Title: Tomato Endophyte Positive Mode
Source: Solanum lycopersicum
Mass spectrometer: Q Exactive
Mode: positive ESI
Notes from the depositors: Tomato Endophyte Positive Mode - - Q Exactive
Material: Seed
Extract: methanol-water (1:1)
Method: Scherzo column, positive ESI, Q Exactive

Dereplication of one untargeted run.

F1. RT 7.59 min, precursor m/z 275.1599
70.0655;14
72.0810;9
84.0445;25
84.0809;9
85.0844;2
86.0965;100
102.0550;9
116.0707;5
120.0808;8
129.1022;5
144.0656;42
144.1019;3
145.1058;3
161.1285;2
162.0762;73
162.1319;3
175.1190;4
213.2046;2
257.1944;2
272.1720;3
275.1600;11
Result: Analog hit: Leu-Glu | CC(C)CC(N)C(=O)NC(CCC(=O)O)C(=O)O | [M+H]+ | delta +14.0157 | +CH2. Formula C12H22N2O5, [M+H]+. Most simply one more CH2 (methylated form or homolog), position undetermined. Treat the relationship as a lead only.
Peak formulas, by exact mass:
- 70.0655: C4H8N+
- 72.0810: C4H10N+
- 84.0445: C4H6NO+
- 84.0809: C5H10N+
- 86.0965: C5H12N+
- 102.0550: C4H8NO2+
- 116.0707: C5H10NO2+
- 129.1022: C6H13N2O+
- 144.0656: C6H10NO3+
- 144.1019: C7H14NO2+
- 161.1285: C7H17N2O2+
- 162.0762: C6H12NO4+
- 275.1600: C12H23N2O5+ (precursor)

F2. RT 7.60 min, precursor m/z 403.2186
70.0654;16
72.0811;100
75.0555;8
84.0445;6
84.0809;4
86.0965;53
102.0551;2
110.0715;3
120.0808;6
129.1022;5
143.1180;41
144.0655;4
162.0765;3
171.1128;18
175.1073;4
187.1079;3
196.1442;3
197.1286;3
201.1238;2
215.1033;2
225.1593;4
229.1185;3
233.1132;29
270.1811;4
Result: Likely formula C17H30N4O7 ([M+H]+, ion C17H31N4O7+). Estimated probability 0.99.
Structure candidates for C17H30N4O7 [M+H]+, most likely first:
- CC(C)CC(NC(=O)CN)C(=O)NC(C(=O)NC(CC(=O)O)C(=O)O)C(C)C (in silico) (7%)
- CCC(C)C(NC(=O)CN)C(=O)NC(C(=O)NC(CC(=O)O)C(=O)O)C(C)C (in silico) (4%)
- none of these (89%)
Peak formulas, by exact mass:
- 70.0654: C4H8N+
- 72.0811: C4H10N+
- 75.0555: C2H7N2O+
- 84.0445: C4H6NO+
- 86.0965: C5H12N+
- 120.0808: C8H10N+
- 129.1022: C6H13N2O+
- 143.1180: C7H15N2O+
- 171.1128: C8H15N2O2+
- 233.1132: C9H17N2O5+

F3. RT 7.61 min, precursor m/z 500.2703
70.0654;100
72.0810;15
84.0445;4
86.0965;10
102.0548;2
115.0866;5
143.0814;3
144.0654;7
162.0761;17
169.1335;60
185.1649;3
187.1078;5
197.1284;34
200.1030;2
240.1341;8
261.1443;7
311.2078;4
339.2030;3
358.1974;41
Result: Likely formula C22H37N5O8 ([M+H]+, ion C22H38N5O8+). Likely class: Polypeptides. Estimated probability 0.99.
Structure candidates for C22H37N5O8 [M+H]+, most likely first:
- COC(=O)C(CCC(=O)O)NC(=O)C(NC(=O)C1CCCN1C(=O)C(C)NC(=O)C(C)N)C(C)C (in silico) (17%)
- none of these (83%)
Peak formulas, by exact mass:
- 70.0654: C4H8N+
- 72.0810: C4H10N+
- 86.0965: C5H12N+
- 115.0866: C5H11N2O+
- 144.0654: C6H10NO3+
- 162.0761: C6H12NO4+
- 169.1335: C9H17N2O+
- 187.1078: C8H15N2O3+
- 197.1284: C10H17N2O2+
- 240.1341: C11H18N3O3+
- 261.1443: C11H21N2O5+
- 358.1974: C16H28N3O6+

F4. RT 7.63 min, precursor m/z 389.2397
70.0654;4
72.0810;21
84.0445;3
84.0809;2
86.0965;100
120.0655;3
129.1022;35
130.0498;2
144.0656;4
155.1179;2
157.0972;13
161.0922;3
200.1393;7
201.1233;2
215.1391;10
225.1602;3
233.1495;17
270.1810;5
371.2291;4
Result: Likely formula C17H32N4O6 ([M+H]+, ion C17H33N4O6+). Likely class: Polypeptides. Estimated probability 0.98.
Peak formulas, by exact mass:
- 70.0654: C4H8N+
- 72.0810: C4H10N+
- 86.0965: C5H12N+
- 129.1022: C6H13N2O+
- 144.0656: C6H10NO3+
- 157.0972: C7H13N2O2+
- 200.1393: C9H18N3O2+
- 215.1391: C10H19N2O3+
- 233.1495: C10H21N2O4+
- 270.1810: C13H24N3O3+
- 371.2291: C17H31N4O5+ loss of H2O

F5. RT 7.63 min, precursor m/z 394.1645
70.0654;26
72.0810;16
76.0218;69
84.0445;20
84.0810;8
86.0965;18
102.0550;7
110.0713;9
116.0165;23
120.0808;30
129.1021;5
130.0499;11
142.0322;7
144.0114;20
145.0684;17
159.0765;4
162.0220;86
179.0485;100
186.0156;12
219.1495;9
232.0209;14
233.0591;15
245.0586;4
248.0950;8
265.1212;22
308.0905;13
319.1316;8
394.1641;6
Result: Likely formula C15H27N3O7S ([M+H]+, ion C15H28N3O7S+). Likely class: Carboxylic acids and derivatives. Estimated probability 0.99.
Structure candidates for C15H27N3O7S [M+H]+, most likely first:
- CC(C)(CCO)SCC(NC(=O)CCC(N)C(=O)O)C(=O)NCC(=O)O (14%)
- none of these (86%)
Peak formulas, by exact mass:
- 70.0654: C4H8N+
- 72.0810: C4H10N+
- 76.0218: C2H6NS+
- 84.0445: C4H6NO+
- 84.0810: C5H10N+
- 86.0965: C5H12N+
- 102.0550: C4H8NO2+
- 110.0713: C5H8N3+
- 116.0165: C4H6NOS+
- 120.0808: C8H10N+
- 129.1021: C6H13N2O+
- 130.0499: C5H8NO3+
- 142.0322: C6H8NOS+
- 144.0114: C5H6NO2S+
- 145.0684: C7H13OS+
- 159.0765: C6H11N2O3+
- 162.0220: C5H8NO3S+
- 219.1495: C13H19N2O+
- 232.0209: C6H6N3O7+
- 233.0591: C8H13N2O4S+
- 245.0586: C9H13N2O4S+
- 248.0950: C10H18NO4S+
- 265.1212: C10H21N2O4S+
- 308.0905: C10H18N3O6S+ loss of C5H10O
- 319.1316: C13H23N2O5S+ loss of C2H5NO2
- 394.1641: C15H28N3O7S+ (precursor)

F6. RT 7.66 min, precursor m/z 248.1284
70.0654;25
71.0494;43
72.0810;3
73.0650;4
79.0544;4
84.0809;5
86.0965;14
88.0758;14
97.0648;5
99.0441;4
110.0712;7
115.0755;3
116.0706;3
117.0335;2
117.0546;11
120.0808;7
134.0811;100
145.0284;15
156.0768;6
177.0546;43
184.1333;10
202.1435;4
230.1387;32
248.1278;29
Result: Composition C14H18NO3+; not identified further. Likely class: Cinnamic acids and derivatives. Estimated probability 0.92.
Structure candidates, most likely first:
- COc1cc(C=CC(=O)OCC(C)(C)N)ccc1O as [M+H-H2O]+ (in silico) (12%)
- COc1cc(C=CC(=O)N2CCCC2)ccc1O as [M+H]+ (10%)
- none of these (78%)
Peak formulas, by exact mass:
- 70.0654: C4H8N+
- 71.0494: C4H7O+
- 84.0809: C5H10N+
- 86.0965: C5H12N+
- 88.0758: C4H10NO+
- 97.0648: C6H9O+
- 117.0546: C5H9O3+
- 120.0808: C8H10N+
- 134.0811: C5H12NO3+
- 145.0284: C9H5O2+
- 177.0546: C10H9O3+ loss of C4H9N
- 248.1278: C14H18NO3+ (precursor)

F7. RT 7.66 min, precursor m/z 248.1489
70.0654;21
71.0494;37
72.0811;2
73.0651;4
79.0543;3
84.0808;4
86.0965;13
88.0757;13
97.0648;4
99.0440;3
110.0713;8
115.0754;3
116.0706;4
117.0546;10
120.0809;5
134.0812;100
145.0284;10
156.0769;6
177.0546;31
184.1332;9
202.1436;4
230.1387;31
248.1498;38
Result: Likely formula C11H21NO5 ([M+H]+, ion C11H22NO5+). Estimated probability 0.99.
Peak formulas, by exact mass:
- 70.0654: C4H8N+
- 71.0494: C4H7O+
- 86.0965: C5H12N+
- 88.0757: C4H10NO+
- 97.0648: C6H9O+
- 117.0546: C5H9O3+
- 120.0809: C8H10N+
- 134.0812: C5H12NO3+
- 184.1332: C10H18NO2+ loss of CH2O2 + H2O
- 202.1436: C10H20NO3+ loss of CH2O2
- 230.1387: C11H20NO4+ loss of H2O
- 248.1498: C11H22NO5+ (precursor)

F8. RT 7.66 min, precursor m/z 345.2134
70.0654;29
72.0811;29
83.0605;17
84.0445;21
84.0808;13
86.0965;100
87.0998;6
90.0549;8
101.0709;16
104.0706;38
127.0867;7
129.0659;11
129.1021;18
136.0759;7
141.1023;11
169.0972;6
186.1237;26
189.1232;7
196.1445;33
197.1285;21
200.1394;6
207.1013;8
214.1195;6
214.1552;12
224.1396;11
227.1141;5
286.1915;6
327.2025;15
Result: Likely formula C15H28N4O5 ([M+H]+, ion C15H29N4O5+). Estimated probability 0.94.
Peak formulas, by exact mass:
- 70.0654: C4H8N+
- 72.0811: C4H10N+
- 83.0605: C4H7N2+
- 84.0445: C4H6NO+
- 84.0808: C5H10N+
- 86.0965: C5H12N+
- 90.0549: C3H8NO2+
- 101.0709: C4H9N2O+
- 104.0706: C4H10NO2+
- 127.0867: C6H11N2O+
- 129.0659: C5H9N2O2+
- 129.1021: C6H13N2O+
- 136.0759: C8H10NO+
- 141.1023: C7H13N2O+
- 169.0972: C8H13N2O2+
- 186.1237: C8H16N3O2+
- 189.1232: C8H17N2O3+
- 196.1445: C10H18N3O+
- 197.1285: C10H17N2O2+
- 200.1394: C9H18N3O2+
- 207.1013: C12H15O3+
- 214.1195: C9H16N3O3+
- 214.1552: C10H20N3O2+
- 224.1396: C11H18N3O2+
- 227.1141: C9H15N4O3+
- 327.2025: C15H27N4O4+ loss of H2O

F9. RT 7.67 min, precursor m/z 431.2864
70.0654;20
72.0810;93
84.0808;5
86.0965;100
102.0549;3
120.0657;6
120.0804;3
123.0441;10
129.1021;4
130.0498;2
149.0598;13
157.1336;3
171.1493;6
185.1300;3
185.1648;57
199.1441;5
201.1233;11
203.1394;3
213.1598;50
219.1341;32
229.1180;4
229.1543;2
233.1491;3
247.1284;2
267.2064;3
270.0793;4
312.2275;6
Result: Likely formula C20H38N4O6 ([M+H]+, ion C20H39N4O6+). Likely class: Polypeptides. Estimated probability 0.96.
Peak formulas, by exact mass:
- 70.0654: C4H8N+
- 72.0810: C4H10N+
- 84.0808: C5H10N+
- 86.0965: C5H12N+
- 120.0657: C4H10NO3+
- 123.0441: C7H7O2+
- 129.1021: C6H13N2O+
- 149.0598: C9H9O2+
- 171.1493: C9H19N2O+
- 185.1648: C10H21N2O+
- 199.1441: C10H19N2O2+
- 201.1233: C9H17N2O3+
- 213.1598: C11H21N2O2+
- 219.1341: C9H19N2O4+
- 229.1180: C10H17N2O4+
- 312.2275: C16H30N3O3+

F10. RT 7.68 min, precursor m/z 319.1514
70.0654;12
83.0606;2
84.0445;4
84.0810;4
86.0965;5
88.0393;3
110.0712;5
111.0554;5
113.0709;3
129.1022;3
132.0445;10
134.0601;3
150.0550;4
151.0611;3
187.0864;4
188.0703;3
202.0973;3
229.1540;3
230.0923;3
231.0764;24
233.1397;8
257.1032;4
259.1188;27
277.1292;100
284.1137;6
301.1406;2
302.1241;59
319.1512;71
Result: Formula only (level 4): C14H18N6O3, [M+H]+.
Peak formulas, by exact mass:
- 70.0654: C4H8N+
- 86.0965: C5H12N+
- 110.0712: C5H8N3+
- 111.0554: C5H7N2O+
- 132.0445: C8H6NO+
- 187.0864: C11H11N2O+
- 231.0764: C12H11N2O3+ loss of C2H8N4
- 233.1397: C12H17N4O+ loss of C2H2N2O2
- 259.1188: C13H15N4O2+ loss of CH4N2O
- 277.1292: C13H17N4O3+ loss of CH2N2
- 284.1137: C14H14N5O2+ loss of H2O + NH3
- 302.1241: C14H16N5O3+ loss of NH3
- 319.1512: C14H19N6O3+ (precursor)

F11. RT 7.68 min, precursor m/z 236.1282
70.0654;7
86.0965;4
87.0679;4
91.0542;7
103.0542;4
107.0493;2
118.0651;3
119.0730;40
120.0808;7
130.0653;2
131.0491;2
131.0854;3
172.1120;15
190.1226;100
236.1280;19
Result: Likely formula C13H17NO3 ([M+H]+, ion C13H18NO3+). Likely class: Carboxylic acids and derivatives. Estimated probability 1.00.
Structure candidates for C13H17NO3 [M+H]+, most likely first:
- CC(=O)C(C)NC(Cc1ccccc1)C(=O)O (in silico) (19%)
- none of these (81%)
Peak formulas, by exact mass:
- 70.0654: C4H8N+
- 91.0542: C7H7+
- 103.0542: C8H7+
- 119.0730: C8H9N+•
- 120.0808: C8H10N+
- 172.1120: C12H14N+ loss of CH2O2 + H2O
- 190.1226: C12H16NO+ loss of CH2O2
- 236.1280: C13H18NO3+ (precursor)

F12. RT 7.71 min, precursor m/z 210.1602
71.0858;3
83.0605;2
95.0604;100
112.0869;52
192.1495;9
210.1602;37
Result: Likely formula C11H19N3O ([M+H]+, ion C11H20N3O+). Likely class: Fatty Acyls. Estimated probability 1.00.
Peak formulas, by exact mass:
- 95.0604: C5H7N2+
- 112.0869: C5H10N3+ loss of C6H10O
- 192.1495: C11H18N3+ loss of H2O
- 210.1602: C11H20N3O+ (precursor)

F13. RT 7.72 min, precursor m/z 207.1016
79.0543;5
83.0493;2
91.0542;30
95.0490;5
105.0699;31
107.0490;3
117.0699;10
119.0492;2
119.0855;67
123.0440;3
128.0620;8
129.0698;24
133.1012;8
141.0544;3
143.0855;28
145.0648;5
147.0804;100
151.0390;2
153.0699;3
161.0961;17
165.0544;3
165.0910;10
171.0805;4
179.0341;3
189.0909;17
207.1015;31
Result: Composition C12H15O3+; not identified further. Estimated probability 1.00.
Peak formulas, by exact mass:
- 79.0543: C6H7+
- 91.0542: C7H7+
- 95.0490: C6H7O+
- 105.0699: C8H9+
- 117.0699: C9H9+ loss of C3H6O3
- 119.0855: C9H11+ loss of C3H4O3
- 129.0698: C10H9+ loss of C2H6O3
- 133.1012: C10H13+ loss of C2H2O3
- 143.0855: C11H11+ loss of CH2O2 + H2O
- 145.0648: C10H9O+ loss of C2H6O2
- 147.0804: C10H11O+ loss of C2H4O2
- 161.0961: C11H13O+ loss of CH2O2
- 165.0910: C10H13O2+ loss of C2H2O
- 171.0805: C12H11O+ loss of 2 H2O
- 189.0909: C12H13O2+ loss of H2O
- 207.1015: C12H15O3+ (precursor)

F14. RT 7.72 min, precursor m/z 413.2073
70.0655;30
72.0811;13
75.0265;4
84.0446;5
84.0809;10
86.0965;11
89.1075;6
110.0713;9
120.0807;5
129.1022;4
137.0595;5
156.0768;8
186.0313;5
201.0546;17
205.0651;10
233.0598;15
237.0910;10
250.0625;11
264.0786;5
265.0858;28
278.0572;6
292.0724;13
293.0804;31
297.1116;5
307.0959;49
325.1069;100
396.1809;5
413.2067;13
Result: Likely formula C23H28N2O5 ([M+H]+, ion C23H29N2O5+). Estimated probability 0.91.
Peak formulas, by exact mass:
- 70.0655: C4H8N+
- 72.0811: C4H10N+
- 84.0446: C4H6NO+
- 84.0809: C5H10N+
- 86.0965: C5H12N+
- 89.1075: C4H13N2+
- 120.0807: C8H10N+
- 137.0595: C8H9O2+
- 201.0546: C12H9O3+
- 205.0651: C15H9O+
- 237.0910: C16H13O2+
- 250.0625: C16H10O3+•
- 265.0858: C17H13O3+
- 297.1116: C18H17O4+
- 325.1069: C19H17O5+ loss of C4H12N2
- 396.1809: C23H26NO5+ loss of NH3
- 413.2067: C23H29N2O5+ (precursor)

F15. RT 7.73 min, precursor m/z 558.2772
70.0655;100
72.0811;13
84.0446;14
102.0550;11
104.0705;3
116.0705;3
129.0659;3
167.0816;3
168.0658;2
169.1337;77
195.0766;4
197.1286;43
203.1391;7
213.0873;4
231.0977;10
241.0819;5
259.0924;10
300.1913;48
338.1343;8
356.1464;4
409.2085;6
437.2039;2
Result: Likely formula C24H39N5O10 ([M+H]+, ion C24H40N5O10+). Likely class: Polypeptides. Estimated probability 0.96.
Peak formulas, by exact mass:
- 70.0655: C4H8N+
- 72.0811: C4H10N+
- 84.0446: C4H6NO+
- 102.0550: C4H8NO2+
- 169.1337: C9H17N2O+
- 197.1286: C10H17N2O2+
- 203.1391: C9H19N2O3+
- 231.0977: C9H15N2O5+
- 241.0819: C10H13N2O5+
- 259.0924: C10H15N2O6+
- 300.1913: C14H26N3O4+
- 338.1343: C15H20N3O6+

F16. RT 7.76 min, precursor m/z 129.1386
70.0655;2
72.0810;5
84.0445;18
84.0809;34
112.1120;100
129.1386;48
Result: Composition C7H17N2+; not identified further. Possibly formed in the source. Estimated probability 1.00.
Peak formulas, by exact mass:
- 72.0810: C4H10N+ loss of C3H7N
- 84.0809: C5H10N+ loss of C2H7N
- 112.1120: C7H14N+ loss of NH3
- 129.1386: C7H17N2+ (precursor)

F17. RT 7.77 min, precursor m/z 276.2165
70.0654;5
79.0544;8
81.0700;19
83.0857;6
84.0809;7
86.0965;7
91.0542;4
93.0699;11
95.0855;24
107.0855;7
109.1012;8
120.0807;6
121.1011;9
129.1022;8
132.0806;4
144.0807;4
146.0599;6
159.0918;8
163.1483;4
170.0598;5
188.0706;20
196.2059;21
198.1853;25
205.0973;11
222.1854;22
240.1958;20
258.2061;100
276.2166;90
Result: Likely formula C14H29NO4 ([M+H]+, ion C14H30NO4+). Estimated probability 0.98.
Peak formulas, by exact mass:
- 70.0654: C4H8N+
- 79.0544: C6H7+
- 81.0700: C6H9+
- 83.0857: C6H11+
- 84.0809: C5H10N+
- 86.0965: C5H12N+
- 91.0542: C7H7+
- 93.0699: C7H9+
- 95.0855: C7H11+
- 107.0855: C8H11+
- 109.1012: C8H13+
- 120.0807: C8H10N+
- 121.1011: C9H13+
- 132.0806: C9H10N+
- 163.1483: C12H19+
- 196.2059: C13H26N+ loss of CH4O4
- 198.1853: C12H24NO+ loss of C2H6O3
- 222.1854: C14H24NO+ loss of 3 H2O
- 240.1958: C14H26NO2+ loss of 2 H2O
- 258.2061: C14H28NO3+ loss of H2O
- 276.2166: C14H30NO4+ (precursor)

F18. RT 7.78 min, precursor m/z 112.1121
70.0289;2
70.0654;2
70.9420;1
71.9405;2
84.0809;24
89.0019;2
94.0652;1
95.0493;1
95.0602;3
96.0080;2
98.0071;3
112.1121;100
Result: Composition C7H14N+; not identified further. Possibly formed in the source. Estimated probability 0.99.
Peak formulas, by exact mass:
- 70.0654: C4H8N+ loss of C3H6
- 84.0809: C5H10N+ loss of C2H4
- 112.1121: C7H14N+ (precursor)

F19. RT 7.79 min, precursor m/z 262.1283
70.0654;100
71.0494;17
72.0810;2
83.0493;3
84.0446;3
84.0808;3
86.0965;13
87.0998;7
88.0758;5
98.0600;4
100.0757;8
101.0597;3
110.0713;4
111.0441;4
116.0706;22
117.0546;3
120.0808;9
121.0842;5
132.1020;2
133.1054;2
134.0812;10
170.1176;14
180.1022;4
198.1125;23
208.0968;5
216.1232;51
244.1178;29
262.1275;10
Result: Likely formula C11H19NO6 ([M+H]+, ion C11H20NO6+). Likely class: Carboxylic acids and derivatives. Estimated probability 0.98.
Peak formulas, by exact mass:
- 70.0654: C4H8N+
- 71.0494: C4H7O+
- 86.0965: C5H12N+
- 88.0758: C4H10NO+
- 98.0600: C5H8NO+
- 100.0757: C5H10NO+
- 116.0706: C5H10NO2+
- 120.0808: C8H10N+
- 134.0812: C5H12NO3+
- 170.1176: C9H16NO2+ loss of C2H4O4
- 198.1125: C10H16NO3+ loss of CH2O2 + H2O
- 208.0968: C11H14NO3+ loss of 3 H2O
- 216.1232: C10H18NO4+ loss of CH2O2
- 244.1178: C11H18NO5+ loss of H2O
- 262.1275: C11H20NO6+ (precursor)

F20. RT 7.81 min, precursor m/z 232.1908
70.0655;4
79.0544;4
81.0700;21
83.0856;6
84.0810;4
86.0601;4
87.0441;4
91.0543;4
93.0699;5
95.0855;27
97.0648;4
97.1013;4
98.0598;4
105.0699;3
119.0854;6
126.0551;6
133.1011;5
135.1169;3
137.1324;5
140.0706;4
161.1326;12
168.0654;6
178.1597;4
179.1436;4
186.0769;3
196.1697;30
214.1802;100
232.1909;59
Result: Likely formula C12H25NO3 ([M+H]+, ion C12H26NO3+). Estimated probability 0.93.
Structure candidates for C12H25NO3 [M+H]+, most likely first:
- 12-amino-3-hydroxydodecanoic acid, NCCCCCCCCCC(O)CC(=O)O (21%)
- none of these (79%)
Peak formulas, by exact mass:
- 81.0700: C6H9+
- 83.0856: C6H11+
- 87.0441: C4H7O2+
- 93.0699: C7H9+
- 95.0855: C7H11+
- 98.0598: C5H8NO+
- 119.0854: C9H11+
- 133.1011: C10H13+ loss of C2H13NO3
- 137.1324: C10H17+ loss of C2H9NO3
- 161.1326: C12H17+ loss of H9NO3
- 196.1697: C12H22NO+ loss of 2 H2O
- 214.1802: C12H24NO2+ loss of H2O
- 232.1909: C12H26NO3+ (precursor)

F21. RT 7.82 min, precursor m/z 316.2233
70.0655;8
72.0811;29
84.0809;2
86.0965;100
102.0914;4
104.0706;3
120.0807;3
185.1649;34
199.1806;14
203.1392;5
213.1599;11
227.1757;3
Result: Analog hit: H-Leu-Ile-OH | CCC(C)C(NC(=O)C(N)CC(C)C)C(=O)O | [M+H]+ | delta +71.0371 | +C3H5NO. Likely C15H29N3O4, observed as [M+H]+. The scaffold is a hypothesis.
Peak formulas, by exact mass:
- 70.0655: C4H8N+
- 72.0811: C4H10N+
- 84.0809: C5H10N+
- 86.0965: C5H12N+
- 120.0807: C8H10N+
- 185.1649: C10H21N2O+
- 199.1806: C11H23N2O+
- 203.1392: C9H19N2O3+

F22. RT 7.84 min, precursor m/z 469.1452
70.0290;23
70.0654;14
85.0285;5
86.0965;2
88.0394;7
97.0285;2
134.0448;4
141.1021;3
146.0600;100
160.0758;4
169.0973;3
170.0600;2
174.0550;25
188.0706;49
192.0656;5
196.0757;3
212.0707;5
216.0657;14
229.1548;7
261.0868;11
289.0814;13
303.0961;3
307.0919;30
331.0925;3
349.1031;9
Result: Likely formula C20H24N2O11 ([M+H]+, ion C20H25N2O11+). Estimated probability 1.00.
Structure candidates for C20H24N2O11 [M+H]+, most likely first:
- O=C(O)CC(NC(=O)CC1C(=O)N(C2OC(CO)C(O)C(O)C2O)c2ccccc21)C(=O)O (19%)
- none of these (81%)
Peak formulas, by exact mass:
- 70.0290: C3H4NO+
- 70.0654: C4H8N+
- 85.0285: C4H5O2+
- 88.0394: C3H6NO2+
- 134.0448: C4H8NO4+
- 146.0600: C9H8NO+
- 160.0758: C10H10NO+
- 174.0550: C10H8NO2+
- 188.0706: C11H10NO2+
- 192.0656: C10H10NO3+
- 212.0707: C13H10NO2+
- 216.0657: C12H10NO3+
- 261.0868: C13H13N2O4+
- 289.0814: C14H13N2O5+
- 307.0919: C14H15N2O6+
- 349.1031: C16H17N2O7+
